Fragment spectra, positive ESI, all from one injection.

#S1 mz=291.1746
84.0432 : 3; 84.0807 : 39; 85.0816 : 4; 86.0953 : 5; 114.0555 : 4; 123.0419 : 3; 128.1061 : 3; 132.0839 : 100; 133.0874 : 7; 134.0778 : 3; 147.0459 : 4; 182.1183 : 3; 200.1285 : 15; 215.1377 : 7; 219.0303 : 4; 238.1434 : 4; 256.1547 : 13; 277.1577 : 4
Ion C13H27N2O3S+, likely [M+H]+ of C13H26N2O3S; structure open. Class: Carboxylic acids and derivatives. Observed at 2.8 min.
Fragment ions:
84.0807 = C5H10N+
86.0953 = C5H12N+
114.0555 = C5H8NO2+
132.0839 = C6H14NS+
200.1285 = C10H18NO3+ loss of C3H9NS
215.1377 = C10H19N2O3+ loss of C3H8S

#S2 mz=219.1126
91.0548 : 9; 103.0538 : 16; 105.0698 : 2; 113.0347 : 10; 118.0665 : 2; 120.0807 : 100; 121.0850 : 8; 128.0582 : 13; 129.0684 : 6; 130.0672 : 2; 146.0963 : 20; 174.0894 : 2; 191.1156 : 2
Ion C12H15N2O2+, likely [M+H]+ of C12H14N2O2; structure open. Class: Carboxylic acids and derivatives. Observed at 2.9 min.
Chance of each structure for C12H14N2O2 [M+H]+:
Cyclo(L-Phe-Ala), CC1NC(=O)C(Cc2ccccc2)NC1=O: 0.45
none of these: 0.55
Fragment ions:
91.0548 = C7H7+
103.0538 = C8H7+
113.0347 = C4H5N2O2+
120.0807 = C8H10N+ loss of C4H5NO2
146.0963 = C10H12N+ loss of C2H3NO2

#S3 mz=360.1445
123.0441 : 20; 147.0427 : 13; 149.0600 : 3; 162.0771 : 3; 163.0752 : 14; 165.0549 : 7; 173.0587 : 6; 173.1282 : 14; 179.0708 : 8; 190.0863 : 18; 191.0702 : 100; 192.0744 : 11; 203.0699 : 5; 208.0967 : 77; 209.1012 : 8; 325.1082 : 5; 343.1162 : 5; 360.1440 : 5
Ion C19H22NO6+, likely [M+H]+ of C19H21NO6; structure open. Class: Flavonoids. Observed at 2.9 min.
Chance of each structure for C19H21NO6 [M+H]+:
Oc1ccc(C2Oc3cc(O)c(C4CCCN4)c(O)c3CC2O)cc1O (in silico): 0.12
Oc1ccc(C2Oc3c(c(O)cc(O)c3C3CCCN3)CC2O)cc1O (in silico): 0.03
none of these: 0.85
Fragment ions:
123.0441 = C7H7O2+
163.0752 = C10H11O2+
165.0549 = C9H9O3+
173.0587 = C11H9O2+
179.0708 = C10H11O3+
190.0863 = C11H12NO2+
191.0702 = C11H11O3+
203.0699 = C12H11O3+
208.0967 = C11H14NO3+
343.1162 = C19H19O6+ loss of NH3
360.1440 = C19H22NO6+ precursor

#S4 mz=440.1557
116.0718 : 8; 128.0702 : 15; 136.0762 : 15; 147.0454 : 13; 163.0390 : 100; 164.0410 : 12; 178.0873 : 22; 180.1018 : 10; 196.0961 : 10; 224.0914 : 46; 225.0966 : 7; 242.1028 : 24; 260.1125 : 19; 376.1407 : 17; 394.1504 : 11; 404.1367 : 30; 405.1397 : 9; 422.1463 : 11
Ion C20H26NO10+, likely [M+H]+ of C20H25NO10; structure open. Class: Carboxylic acids and derivatives. Observed at 2.9 min.
Chance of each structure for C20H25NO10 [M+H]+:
O=C(C=Cc1ccc(O)c(O)c1)OCC1OC(O)(CN2CCCC2C(=O)O)C(O)C1O (in silico): 0.15
none of these: 0.85
Fragment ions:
128.0702 = C6H10NO2+
136.0762 = C8H10NO+
163.0390 = C9H7O3+
180.1018 = C10H14NO2+
196.0961 = C10H14NO3+
224.0914 = C11H14NO4+
242.1028 = C11H16NO5+
260.1125 = C11H18NO6+
394.1504 = C19H24NO8+ loss of CH2O2

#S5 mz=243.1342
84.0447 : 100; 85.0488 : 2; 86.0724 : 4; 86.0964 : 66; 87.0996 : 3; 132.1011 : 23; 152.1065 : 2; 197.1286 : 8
The ion is C11H19N2O4+. Class: Carboxylic acids and derivatives. Observed at 2.9 min.
Fragment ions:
84.0447 = C4H6NO+
86.0964 = C5H12N+
132.1011 = C6H14NO2+
197.1286 = C10H17N2O2+ loss of CH2O2

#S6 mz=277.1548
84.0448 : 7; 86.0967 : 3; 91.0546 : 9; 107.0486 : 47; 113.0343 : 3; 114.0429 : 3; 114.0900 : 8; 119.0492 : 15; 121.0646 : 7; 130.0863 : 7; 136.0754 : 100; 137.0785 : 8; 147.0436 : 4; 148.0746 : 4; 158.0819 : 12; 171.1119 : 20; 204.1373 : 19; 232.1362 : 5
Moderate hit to Cyclo(Tyr-Leu), CC(C)CC1NC(=O)C(Cc2ccc(O)cc2)NC1=O; C15H20N2O3 as [M+H]+. The formula is firmer than the structure. (Organic acids and derivatives > Carboxylic acids and derivatives). Observed at 3.1 min.
Fragment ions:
86.0967 = C5H12N+
91.0546 = C7H7+
107.0486 = C7H7O+
113.0343 = C4H5N2O2+
119.0492 = C8H7O+
121.0646 = C8H9O+
136.0754 = C8H10NO+
147.0436 = C9H7O2+
148.0746 = C9H10NO+
171.1119 = C8H15N2O2+
204.1373 = C13H18NO+ loss of C2H3NO2

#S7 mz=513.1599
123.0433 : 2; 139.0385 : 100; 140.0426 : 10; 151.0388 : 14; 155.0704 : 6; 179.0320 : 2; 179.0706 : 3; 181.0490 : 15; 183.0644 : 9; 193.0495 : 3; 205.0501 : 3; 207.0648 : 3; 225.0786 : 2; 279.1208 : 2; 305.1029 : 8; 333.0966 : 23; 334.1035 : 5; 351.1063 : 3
Ion C23H29O13+, likely [M+H]+ of C23H28O13; structure open. Class: Flavonoids. Observed at 3.1 min.
Fragment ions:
139.0385 = C7H7O3+
151.0388 = C8H7O3+
155.0704 = C8H11O3+
181.0490 = C9H9O4+
183.0644 = C9H11O4+
333.0966 = C17H17O7+

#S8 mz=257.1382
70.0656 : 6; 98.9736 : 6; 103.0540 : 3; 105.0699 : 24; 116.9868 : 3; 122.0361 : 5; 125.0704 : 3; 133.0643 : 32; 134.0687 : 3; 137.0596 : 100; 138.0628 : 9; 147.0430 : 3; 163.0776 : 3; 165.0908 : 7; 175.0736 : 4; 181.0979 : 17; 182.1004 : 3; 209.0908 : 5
Ion C13H21O5+, likely [M+H]+ of C13H20O5; structure open. Observed at 3.2 min.
Chance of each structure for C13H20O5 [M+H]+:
2-[4-(3-Hydroxypropyl)-2-methoxyphenoxy]-1,3-propanediol, COc1cc(CCCO)ccc1OC(CO)CO: 0.50
none of these: 0.50
Fragment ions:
105.0699 = C8H9+
133.0643 = C9H9O+
137.0596 = C8H9O2+
165.0908 = C10H13O2+ loss of C3H8O3

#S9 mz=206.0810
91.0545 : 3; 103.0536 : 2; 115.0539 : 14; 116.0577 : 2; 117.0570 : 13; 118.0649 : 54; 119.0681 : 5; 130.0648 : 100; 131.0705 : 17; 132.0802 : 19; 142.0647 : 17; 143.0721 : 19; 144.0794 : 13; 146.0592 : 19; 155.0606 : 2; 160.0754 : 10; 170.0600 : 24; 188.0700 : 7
Putatively Indolelactic acid (C11H11NO3, [M+H]+): O=C(O)C(O)Cc1c[nH]c2ccccc12. Compound class: Organoheterocyclic compounds / Indoles and derivatives. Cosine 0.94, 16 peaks. Observed at 3.2 min.
Fragment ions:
91.0545 = C7H7+
103.0536 = C8H7+
115.0539 = C9H7+ loss of C2H5NO3
117.0570 = C8H7N+•
118.0649 = C8H8N+ from *c1c[nH]c2ccccc12
130.0648 = C9H8N+ indolylmethyl (quinolinium)
132.0802 = C9H10N+ from *Cc1c[nH]c2ccccc12
142.0647 = C10H8N+ loss of CH2O2 + H2O
143.0721 = C10H9N+•
146.0592 = C9H8NO+ loss of C2H4O2
160.0754 = C10H10NO+ loss of CH2O2
170.0600 = C11H8NO+ loss of 2 H2O
188.0700 = C11H10NO2+ loss of H2O

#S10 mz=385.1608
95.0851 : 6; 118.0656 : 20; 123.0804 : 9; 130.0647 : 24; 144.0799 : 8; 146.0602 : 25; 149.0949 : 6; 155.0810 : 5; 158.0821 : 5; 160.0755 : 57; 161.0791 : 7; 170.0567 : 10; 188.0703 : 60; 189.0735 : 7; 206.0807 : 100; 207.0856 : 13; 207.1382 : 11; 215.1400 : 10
Ion C17H25N2O8+, likely [M+NH4]+ of C17H21NO8; structure open. Class: Indoles and derivatives. Observed at 3.2 min.
Chance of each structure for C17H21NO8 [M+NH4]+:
O=C(O)C(Cc1c[nH]c2ccccc12)OC1OC(CO)C(O)C(O)C1O (in silico): 0.12
none of these: 0.88
Fragment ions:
95.0851 = C7H11+
118.0656 = C8H8N+
123.0804 = C8H11O+
130.0647 = C9H8N+
144.0799 = C10H10N+
146.0602 = C9H8NO+
149.0949 = C10H13O+
155.0810 = C7H11N2O2+
160.0755 = C10H10NO+
170.0567 = C8H10O4+•
188.0703 = C11H10NO2+
206.0807 = C11H12NO3+
207.1382 = C13H19O2+

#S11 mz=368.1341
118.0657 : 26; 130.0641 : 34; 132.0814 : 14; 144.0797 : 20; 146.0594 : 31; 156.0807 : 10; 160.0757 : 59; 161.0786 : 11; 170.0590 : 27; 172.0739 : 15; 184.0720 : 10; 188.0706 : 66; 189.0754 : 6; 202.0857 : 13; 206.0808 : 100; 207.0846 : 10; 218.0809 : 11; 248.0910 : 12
Ion C17H22NO8+, likely [M+H]+ of C17H21NO8; structure open. Observed at 3.2 min.
Chance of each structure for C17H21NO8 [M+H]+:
O=C(O)C(O)Cc1cn(C2OC(CO)C(O)C(O)C2O)c2ccccc12 (in silico): 0.17
none of these: 0.83
Fragment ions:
118.0657 = C8H8N+
130.0641 = C9H8N+
132.0814 = C9H10N+
144.0797 = C10H10N+
146.0594 = C9H8NO+
156.0807 = C11H10N+
160.0757 = C10H10NO+
170.0590 = C11H8NO+
184.0720 = C9H12O4+•
188.0706 = C11H10NO2+
202.0857 = C12H12NO2+
206.0808 = C11H12NO3+
218.0809 = C12H12NO3+
248.0910 = C13H14NO4+

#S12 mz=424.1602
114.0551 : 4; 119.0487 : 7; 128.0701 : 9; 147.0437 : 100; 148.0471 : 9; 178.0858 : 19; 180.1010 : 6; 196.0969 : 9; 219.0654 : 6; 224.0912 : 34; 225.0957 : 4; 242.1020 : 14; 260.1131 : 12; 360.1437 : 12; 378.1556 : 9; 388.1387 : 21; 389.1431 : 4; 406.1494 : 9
Ion C20H26NO9+, likely [M+H]+ of C20H25NO9; structure open. Observed at 3.3 min.
Chance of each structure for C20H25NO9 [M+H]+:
O=C(C=Cc1ccc(O)cc1)OCC1OC(O)(CN2CCCC2C(=O)O)C(O)C1O (in silico): 0.10
O=C(C=Cc1ccc(O)cc1)OC1COC(O)(CN2CCCC2C(=O)O)C(O)C1O (in silico): 0.04
none of these: 0.86
Fragment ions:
114.0551 = C5H8NO2+
119.0487 = C8H7O+
128.0701 = C6H10NO2+
147.0437 = C9H7O2+
178.0858 = C10H12NO2+
180.1010 = C10H14NO2+
196.0969 = C10H14NO3+
219.0654 = C12H11O4+
224.0912 = C11H14NO4+
242.1020 = C11H16NO5+
260.1131 = C11H18NO6+
360.1437 = C19H22NO6+ loss of CH2O2 + H2O
388.1387 = C20H22NO7+ loss of 2 H2O
406.1494 = C20H24NO8+ loss of H2O

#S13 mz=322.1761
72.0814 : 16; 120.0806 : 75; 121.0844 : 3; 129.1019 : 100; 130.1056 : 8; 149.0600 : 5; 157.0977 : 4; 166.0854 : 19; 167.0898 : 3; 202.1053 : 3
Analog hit: Valylphenylalanine | CC(C)C(N)C(=O)NC(Cc1ccccc1)C(=O)O | [M+H]+ | delta +57.0215 | +C2H3NO. Ion C16H24N3O4+, neutral C16H23N3O4. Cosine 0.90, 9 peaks. Observed at 3.3 min.
Fragment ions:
72.0814 = C4H10N+
120.0806 = C8H10N+
129.1019 = C6H13N2O+
149.0600 = C9H9O2+
166.0854 = C9H12NO2+

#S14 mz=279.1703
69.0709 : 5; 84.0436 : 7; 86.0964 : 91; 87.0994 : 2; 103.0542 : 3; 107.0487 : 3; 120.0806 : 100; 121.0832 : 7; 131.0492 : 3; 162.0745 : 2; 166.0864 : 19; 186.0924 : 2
Neutral formula C15H22N2O3 ([M+H]+); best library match H-Leu-Phe-OH, SMILES CC(C)CC(N)C(=O)NC(Cc1ccccc1)C(=O)O. A positional isomer or stereoisomer could give the same spectrum. Class: Organic acids and derivatives > Carboxylic acids and derivatives. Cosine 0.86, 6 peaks. Observed at 3.3 min.
Fragment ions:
86.0964 = C5H12N+
103.0542 = C8H7+
120.0806 = C8H10N+
166.0864 = C9H12NO2+

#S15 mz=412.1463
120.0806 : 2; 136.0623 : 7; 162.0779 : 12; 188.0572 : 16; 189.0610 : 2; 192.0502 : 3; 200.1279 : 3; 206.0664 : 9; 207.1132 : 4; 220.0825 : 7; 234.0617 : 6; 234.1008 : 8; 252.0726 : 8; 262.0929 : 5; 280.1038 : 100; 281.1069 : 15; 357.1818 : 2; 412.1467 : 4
Ion C16H22N5O8+, likely [M+H]+ of C16H21N5O8; structure open. Class: Purine nucleosides. Observed at 3.3 min.
Chance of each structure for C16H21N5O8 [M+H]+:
CCOC(=O)CC(Nc1ncnc2c1ncn2C1OC(CO)C(O)C1O)C(=O)O (in silico): 0.17
CCOC(=O)C(CC(=O)O)Nc1ncnc2c1ncn2C1OC(CO)C(O)C1O (in silico): 0.05
none of these: 0.78
Fragment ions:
136.0623 = C5H6N5+
162.0779 = C7H8N5+
188.0572 = C8H6N5O+
220.0825 = C9H10N5O2+
234.0617 = C9H8N5O3+
252.0726 = C9H10N5O4+
262.0929 = C11H12N5O3+
280.1038 = C11H14N5O4+
412.1467 = C16H22N5O8+ precursor

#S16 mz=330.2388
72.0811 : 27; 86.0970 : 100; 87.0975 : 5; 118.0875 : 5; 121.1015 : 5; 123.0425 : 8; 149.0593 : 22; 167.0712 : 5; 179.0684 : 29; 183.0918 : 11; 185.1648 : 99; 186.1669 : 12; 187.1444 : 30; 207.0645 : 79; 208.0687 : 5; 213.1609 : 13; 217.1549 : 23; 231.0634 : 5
Ion C16H32N3O4+, likely [M+H]+ of C16H31N3O4; structure open. Class: Polypeptides. Observed at 3.4 min.
Chance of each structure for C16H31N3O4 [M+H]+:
Ile-Val-Val, CCC(C)C(N)C(=O)NC(C(=O)NC(C(=O)O)C(C)C)C(C)C: 0.23
Leu-Val-Val, CC(C)CC(N)C(=O)NC(C(=O)NC(C(=O)O)C(C)C)C(C)C: 0.12
none of these: 0.65
Fragment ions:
72.0811 = C4H10N+
86.0970 = C5H12N+
121.1015 = C9H13+
149.0593 = C9H9O2+
185.1648 = C10H21N2O+
187.1444 = C9H19N2O2+
217.1549 = C10H21N2O3+

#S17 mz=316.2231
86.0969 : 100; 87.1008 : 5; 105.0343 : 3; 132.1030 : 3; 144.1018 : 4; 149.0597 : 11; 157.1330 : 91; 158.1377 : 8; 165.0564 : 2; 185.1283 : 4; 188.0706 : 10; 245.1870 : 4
Ion C15H30N3O4+, likely [M+H]+ of C15H29N3O4; structure open. Observed at 3.4 min.
Chance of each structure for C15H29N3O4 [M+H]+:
Ala-Ile-Ile, CCC(C)C(NC(=O)C(NC(=O)C(C)N)C(C)CC)C(=O)O: 0.08
Ala-Ile-Leu, CCC(C)C(NC(=O)C(C)N)C(=O)NC(CC(C)C)C(=O)O: 0.06
Ala-Leu-Ile, CCC(C)C(NC(=O)C(CC(C)C)NC(=O)C(C)N)C(=O)O: 0.05
Ala-Leu-Leu, CC(C)CC(NC(=O)C(CC(C)C)NC(=O)C(C)N)C(=O)O: 0.03
none of these: 0.78
Fragment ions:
86.0969 = C5H12N+
144.1018 = C7H14NO2+
149.0597 = C9H9O2+
157.1330 = C8H17N2O+

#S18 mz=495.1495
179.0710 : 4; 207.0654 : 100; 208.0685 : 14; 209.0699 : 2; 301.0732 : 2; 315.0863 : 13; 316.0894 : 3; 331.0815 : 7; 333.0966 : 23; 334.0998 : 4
Ion C23H27O12+, likely [M+H]+ of C23H26O12; structure open. Observed at 3.4 min.
Chance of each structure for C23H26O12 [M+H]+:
Peruvianoside II, COc1cc(C2CC(=O)c3c(cc(O)cc3OC3OC(CO)C(O)C(O)C3O)O2)cc(OC)c1O: 0.07
COc1cc(C2CC(=O)c3c(O)cc(OC4OC(CO)C(O)C(O)C4O)cc3O2)cc(OC)c1O: 0.05
none of these: 0.88
Fragment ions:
179.0710 = C10H11O3+
207.0654 = C11H11O4+
315.0863 = C17H15O6+
331.0815 = C17H15O7+
333.0966 = C17H17O7+

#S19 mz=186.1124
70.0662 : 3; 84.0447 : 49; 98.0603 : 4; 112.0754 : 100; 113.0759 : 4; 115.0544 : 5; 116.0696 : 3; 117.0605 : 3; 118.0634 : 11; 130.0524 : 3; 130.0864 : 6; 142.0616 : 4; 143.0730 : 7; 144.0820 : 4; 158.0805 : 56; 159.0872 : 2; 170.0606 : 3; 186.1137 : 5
Ion C9H16NO3+, likely [M+H]+ of C9H15NO3; structure open. Observed at 3.5 min.
Chance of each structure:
Glutamic acid diethyl ester, CCOC(=O)CCC(N)C(=O)OCC as [M+H-H2O]+: 0.13
CCOC(=O)C(=O)N1CCCCC1 as [M+H]+: 0.07
none of these: 0.80
Fragment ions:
84.0447 = C4H6NO+
98.0603 = C5H8NO+ loss of C4H8O2
112.0754 = C6H10NO+ loss of C3H6O2
115.0544 = C9H7+ loss of H9NO3
130.0864 = C6H12NO2+ loss of C3H4O
158.0805 = C7H12NO3+ loss of C2H4
186.1137 = C9H16NO3+ precursor

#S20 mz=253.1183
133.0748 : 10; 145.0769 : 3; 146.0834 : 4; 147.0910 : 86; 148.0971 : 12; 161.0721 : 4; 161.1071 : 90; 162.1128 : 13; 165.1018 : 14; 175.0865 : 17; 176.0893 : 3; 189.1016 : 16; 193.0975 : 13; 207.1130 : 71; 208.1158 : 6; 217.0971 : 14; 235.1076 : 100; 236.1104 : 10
Ion C12H17N2O4+, likely [M+H]+ of C12H16N2O4; structure open. Class: Diazines. Observed at 3.6 min.
Chance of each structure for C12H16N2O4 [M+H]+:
3-ethyl-2,5-pyrazinedipropanoic acid, CCc1nc(CCC(=O)O)cnc1CCC(=O)O: 0.43
Cc1nc(CCC(=O)O)c(C)nc1CCC(=O)O: 0.11
O=C(O)CCCc1cnc(CCCC(=O)O)cn1 (in silico): 0.03
none of these: 0.43
Fragment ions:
133.0748 = C8H9N2+
147.0910 = C9H11N2+
161.1071 = C10H13N2+ loss of C2H4O4
165.1018 = C9H13N2O+ loss of C3H4O3
175.0865 = C10H11N2O+ loss of C2H6O3
189.1016 = C11H13N2O+ loss of CH2O2 + H2O
193.0975 = C10H13N2O2+ loss of C2H4O2
207.1130 = C11H15N2O2+ loss of CH2O2
217.0971 = C12H13N2O2+ loss of 2 H2O
235.1076 = C12H15N2O3+ loss of H2O

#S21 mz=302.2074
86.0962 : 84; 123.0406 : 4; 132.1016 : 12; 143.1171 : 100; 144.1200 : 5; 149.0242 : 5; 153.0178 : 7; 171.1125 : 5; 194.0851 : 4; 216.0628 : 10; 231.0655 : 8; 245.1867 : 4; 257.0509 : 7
Ion C14H28N3O4+, likely [M+H]+ of C14H27N3O4; structure open. Observed at 3.6 min.
Chance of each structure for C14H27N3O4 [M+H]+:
Gly-Ile-Ile, CCC(C)C(NC(=O)C(NC(=O)CN)C(C)CC)C(=O)O: 0.17
Gly-Leu-Ile, CCC(C)C(NC(=O)C(CC(C)C)NC(=O)CN)C(=O)O: 0.05
Gly-Ile-Leu, CCC(C)C(NC(=O)CN)C(=O)NC(CC(C)C)C(=O)O: 0.04
none of these: 0.74
Fragment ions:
86.0962 = C5H12N+
123.0406 = C2H7N2O4+
132.1016 = C6H14NO2+
143.1171 = C7H15N2O+
153.0178 = C7H5O4+
171.1125 = C8H15N2O2+

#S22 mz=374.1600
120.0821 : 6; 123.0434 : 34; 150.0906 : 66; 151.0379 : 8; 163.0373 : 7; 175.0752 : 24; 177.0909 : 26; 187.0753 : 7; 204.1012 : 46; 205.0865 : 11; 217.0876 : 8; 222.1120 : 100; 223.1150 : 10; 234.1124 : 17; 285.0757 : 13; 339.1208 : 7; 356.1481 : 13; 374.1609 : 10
Ion C20H24NO6+, likely [M+H]+ of C20H23NO6; structure open. Class: Flavonoids. Observed at 3.6 min.
Chance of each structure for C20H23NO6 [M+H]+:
Oc1ccc(C2Oc3cc(O)c(C4CCCCN4)c(O)c3CC2O)cc1O (in silico): 0.08
Oc1ccc(C2Oc3c(c(O)cc(O)c3C3CCCCN3)CC2O)cc1O (in silico): 0.04
none of these: 0.88
Fragment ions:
123.0434 = C7H7O2+
150.0906 = C9H12NO+
151.0379 = C8H7O3+
175.0752 = C11H11O2+
177.0909 = C11H13O2+
187.0753 = C12H11O2+
204.1012 = C12H14NO2+
205.0865 = C12H13O3+
222.1120 = C12H16NO3+
234.1124 = C13H16NO3+
285.0757 = C16H13O5+ loss of C4H11NO
356.1481 = C20H22NO5+ loss of H2O
374.1609 = C20H24NO6+ precursor

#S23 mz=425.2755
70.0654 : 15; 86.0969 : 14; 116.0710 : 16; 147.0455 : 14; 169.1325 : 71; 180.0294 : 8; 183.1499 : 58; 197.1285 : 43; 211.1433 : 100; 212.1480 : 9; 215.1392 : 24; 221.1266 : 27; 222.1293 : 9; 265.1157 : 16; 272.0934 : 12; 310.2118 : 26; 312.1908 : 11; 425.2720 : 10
Ion C21H37N4O5+, likely [M+H]+ of C21H36N4O5; structure open. Observed at 3.6 min.
Chance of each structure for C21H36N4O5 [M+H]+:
CC(C)CC(N)C(=O)N1CCCC1C(=O)NC(C(=O)N1CCCC1C(=O)O)C(C)C (in silico): 0.14
CCC(C)C(N)C(=O)N1CCCC1C(=O)NC(C(=O)N1CCCC1C(=O)O)C(C)C (in silico): 0.04
none of these: 0.82
Fragment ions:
70.0654 = C4H8N+
86.0969 = C5H12N+
116.0710 = C5H10NO2+
169.1325 = C9H17N2O+
180.0294 = C8H6NO4+
183.1499 = C10H19N2O+
197.1285 = C10H17N2O2+
211.1433 = C11H19N2O2+
215.1392 = C10H19N2O3+
310.2118 = C16H28N3O3+
312.1908 = C15H26N3O4+
425.2720 = C21H37N4O5+ precursor

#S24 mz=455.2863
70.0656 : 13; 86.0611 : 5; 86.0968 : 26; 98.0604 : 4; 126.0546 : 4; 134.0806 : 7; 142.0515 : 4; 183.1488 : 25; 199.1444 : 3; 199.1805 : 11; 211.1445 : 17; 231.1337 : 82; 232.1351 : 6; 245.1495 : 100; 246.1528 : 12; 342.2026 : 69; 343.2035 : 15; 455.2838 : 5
Ion C22H39N4O6+, likely [M+H]+ of C22H38N4O6; structure open. Observed at 3.7 min.
Fragment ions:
70.0656 = C4H8N+
86.0968 = C5H12N+
134.0806 = C5H12NO3+
183.1488 = C10H19N2O+
199.1805 = C11H23N2O+
211.1445 = C11H19N2O2+
231.1337 = C10H19N2O4+
245.1495 = C11H21N2O4+
342.2026 = C16H28N3O5+
455.2838 = C22H39N4O6+ precursor

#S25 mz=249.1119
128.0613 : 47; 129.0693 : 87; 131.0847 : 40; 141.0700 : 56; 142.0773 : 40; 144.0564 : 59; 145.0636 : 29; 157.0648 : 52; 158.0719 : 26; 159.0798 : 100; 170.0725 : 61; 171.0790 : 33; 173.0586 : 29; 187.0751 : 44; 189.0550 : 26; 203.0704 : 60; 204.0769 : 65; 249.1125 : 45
The ion is C14H17O4+. Observed at 3.8 min.
Fragment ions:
128.0613 = C10H8+•
129.0693 = C10H9+
131.0847 = C10H11+
141.0700 = C11H9+
142.0773 = C11H10+•
144.0564 = C10H8O+•
157.0648 = C11H9O+ loss of C3H8O3
158.0719 = C11H10O+•
159.0798 = C11H11O+ loss of C3H6O3
170.0725 = C12H10O+•
173.0586 = C11H9O2+ loss of C3H8O2
187.0751 = C12H11O2+ loss of C2H6O2
189.0550 = C11H9O3+ loss of C3H8O
203.0704 = C12H11O3+ loss of C2H6O
204.0769 = C12H12O3+•
249.1125 = C14H17O4+ precursor

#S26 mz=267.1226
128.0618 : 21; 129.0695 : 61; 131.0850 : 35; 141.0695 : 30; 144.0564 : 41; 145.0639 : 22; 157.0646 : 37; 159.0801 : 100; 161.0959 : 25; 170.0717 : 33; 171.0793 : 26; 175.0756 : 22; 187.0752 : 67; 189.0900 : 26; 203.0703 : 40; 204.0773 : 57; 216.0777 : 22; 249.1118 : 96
Ion C14H19O5+, likely [M+H]+ of C14H18O5; structure open. Observed at 3.8 min.
Fragment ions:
128.0618 = C10H8+•
129.0695 = C10H9+
131.0850 = C10H11+
141.0695 = C11H9+
144.0564 = C10H8O+•
145.0639 = C10H9O+
157.0646 = C11H9O+
159.0801 = C11H11O+
161.0959 = C11H13O+
170.0717 = C12H10O+•
171.0793 = C12H11O+ loss of C2H8O4
175.0756 = C11H11O2+ loss of C3H8O3
187.0752 = C12H11O2+ loss of C2H8O3
189.0900 = C12H13O2+ loss of C2H6O3
203.0703 = C12H11O3+ loss of C2H8O2
204.0773 = C12H12O3+•
216.0777 = C13H12O3+•
249.1118 = C14H17O4+ loss of H2O

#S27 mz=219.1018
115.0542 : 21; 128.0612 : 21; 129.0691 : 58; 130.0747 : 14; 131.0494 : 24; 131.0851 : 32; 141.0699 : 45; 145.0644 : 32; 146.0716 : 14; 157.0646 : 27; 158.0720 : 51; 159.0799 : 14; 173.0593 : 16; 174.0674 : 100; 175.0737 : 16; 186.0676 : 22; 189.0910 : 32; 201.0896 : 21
The ion is C13H15O3+. Observed at 3.9 min.
Fragment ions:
115.0542 = C9H7+
128.0612 = C10H8+•
129.0691 = C10H9+ loss of C3H6O3
131.0494 = C9H7O+ loss of C4H8O2
131.0851 = C10H11+ loss of C3H4O3
141.0699 = C11H9+ loss of C2H6O3
145.0644 = C10H9O+ loss of C3H6O2
146.0716 = C10H10O+•
157.0646 = C11H9O+ loss of C2H6O2
158.0720 = C11H10O+•
159.0799 = C11H11O+ loss of C2H4O2
173.0593 = C11H9O2+ loss of C2H6O
174.0674 = C11H10O2+•
186.0676 = C12H10O2+•
189.0910 = C12H13O2+ loss of CH2O

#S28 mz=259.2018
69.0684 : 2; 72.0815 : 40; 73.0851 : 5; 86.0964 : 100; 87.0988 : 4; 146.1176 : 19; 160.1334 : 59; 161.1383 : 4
Ion C13H27N2O3+, likely [M+H]+ of C13H26N2O3; structure open. Class: Carboxylic acids and derivatives. Observed at 3.9 min.
Chance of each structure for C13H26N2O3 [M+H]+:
CCOC(=O)C(NC(=O)C(N)C(C)C)C(C)CC (in silico): 0.13
none of these: 0.87
Fragment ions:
72.0815 = C4H10N+
86.0964 = C5H12N+
146.1176 = C7H16NO2+
160.1334 = C8H18NO2+ loss of C5H9NO

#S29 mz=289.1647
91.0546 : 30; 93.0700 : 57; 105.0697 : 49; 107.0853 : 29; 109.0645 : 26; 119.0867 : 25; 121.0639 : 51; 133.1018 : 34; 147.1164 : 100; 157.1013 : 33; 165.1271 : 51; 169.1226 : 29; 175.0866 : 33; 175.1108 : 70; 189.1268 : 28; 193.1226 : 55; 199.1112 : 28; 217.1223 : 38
Ion C14H25O6+, likely [M+H]+ of C14H24O6; structure open. Observed at 4.0 min.
Chance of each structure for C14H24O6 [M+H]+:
3,10-dihydroxy-4,9-dimethyldodec-6-enedioic acid, CC(CC=CCC(C)C(O)CC(=O)O)C(O)CC(=O)O: 0.48
none of these: 0.52
Fragment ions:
91.0546 = C7H7+
93.0700 = C7H9+
105.0697 = C8H9+
107.0853 = C8H11+
109.0645 = C7H9O+
121.0639 = C8H9O+
133.1018 = C10H13+
147.1164 = C11H15+
157.1013 = C12H13+
165.1271 = C11H17O+
169.1226 = C10H17O2+
175.1108 = C12H15O+
189.1268 = C13H17O+
193.1226 = C12H17O2+ loss of C2H8O4
199.1112 = C14H15O+ loss of H10O5
217.1223 = C14H17O2+ loss of H8O4

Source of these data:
Source given for the study: food fermentation metagenome
Mass spectrometer: maXis
Preparation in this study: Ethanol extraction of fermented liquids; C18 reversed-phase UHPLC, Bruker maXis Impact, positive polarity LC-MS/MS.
Run details: material: Wine_table_red; method: C18 RP-UHPLC, positive mode, maXis Impact; food ontology: cabernet sauvignon, red; extract: ethanol; setting: beverage
Dataset: GFOP - Food - Plate3 fermentedLQ
Accession: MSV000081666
